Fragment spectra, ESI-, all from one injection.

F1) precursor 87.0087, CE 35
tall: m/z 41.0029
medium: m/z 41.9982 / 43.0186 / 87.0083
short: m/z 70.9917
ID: Composition C3H3O3-; not identified further. Possibly formed in the source. (p = 1.00). Observed at 434 s.
Peak formulas, by exact mass: 41.0029: C2HO- (loss of CH2O2); 43.0186: C2H3O- (loss of CO2); 87.0083: precursor

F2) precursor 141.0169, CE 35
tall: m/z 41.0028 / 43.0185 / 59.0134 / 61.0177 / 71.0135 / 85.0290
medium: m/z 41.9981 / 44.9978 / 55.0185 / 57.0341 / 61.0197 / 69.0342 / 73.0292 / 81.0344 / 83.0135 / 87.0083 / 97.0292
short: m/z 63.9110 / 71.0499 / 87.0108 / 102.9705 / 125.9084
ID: Composition C4H6NaO4-; not identified further. This ion alone may not settle the call. (p = 0.97). Observed at 433 s.
Peak formulas, by exact mass: 41.0028: C2HO-; 43.0185: C2H3O- (loss of C2H3NaO3); 44.9978: CHO2- (loss of C3H5NaO2); 55.0185: C3H3O- (loss of CH3NaO3); 57.0341: C3H5O- (loss of CHNaO3); 59.0134: C2H3O2- (loss of C2H3NaO2); 71.0135: C3H3O2- (loss of CH3NaO2); 73.0292: C3H5O2- (loss of CHNaO2); 83.0135: C4H3O2- (loss of H3NaO2); 87.0083: C3H3O3- (loss of CH3NaO)

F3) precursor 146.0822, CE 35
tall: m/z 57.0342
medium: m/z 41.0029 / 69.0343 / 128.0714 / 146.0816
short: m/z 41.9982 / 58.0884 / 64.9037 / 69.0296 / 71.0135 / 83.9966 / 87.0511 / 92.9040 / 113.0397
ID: Composition C6H12NO3-; not identified further. (p = 1.00). Observed at 435 s.
Peak formulas, by exact mass: 41.0029: C2HO-; 41.9982: CNO-; 57.0342: C3H5O- (loss of C3H7NO2); 69.0343: C4H5O- (loss of C2H7NO2); 71.0135: C3H3O2- (loss of C3H9NO); 128.0714: C6H10NO2- (loss of H2O); 146.0816: precursor

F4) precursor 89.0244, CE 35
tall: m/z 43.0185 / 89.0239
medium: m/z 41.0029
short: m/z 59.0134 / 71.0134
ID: Composition C3H5O3-; not identified further. (p = 1.00). Observed at 434 s.
Peak formulas, by exact mass: 41.0029: C2HO- (loss of CH4O2); 43.0185: C2H3O- (loss of CH2O2); 59.0134: C2H3O2- (loss of CH2O); 71.0134: C3H3O2- (loss of H2O); 89.0239: precursor

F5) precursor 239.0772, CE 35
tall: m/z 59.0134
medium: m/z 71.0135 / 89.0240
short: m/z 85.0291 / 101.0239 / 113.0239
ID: Composition C8H15O8-; not identified further. (p = 0.99). Observed at 430 s.
Peak formulas, by exact mass: 59.0134: C2H3O2-; 71.0135: C3H3O2-; 85.0291: C4H5O2-; 89.0240: C3H5O3-; 101.0239: C4H5O3-; 113.0239: C5H5O3-

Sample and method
Organism or sample type: Homo sapiens
Instrument: Thermo Orbitrap Fusion Lumos Tribrid
Preparation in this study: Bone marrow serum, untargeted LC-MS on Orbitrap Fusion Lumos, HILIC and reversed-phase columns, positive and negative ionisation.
Sample: method: HILIC negative; material: bone marrow serum; time: day 28 after CAR T infusion; clinical group: leukemia, short-term responder to CD19 CAR T therapy; treatment: CD19 CAR T cell therapy
Dataset: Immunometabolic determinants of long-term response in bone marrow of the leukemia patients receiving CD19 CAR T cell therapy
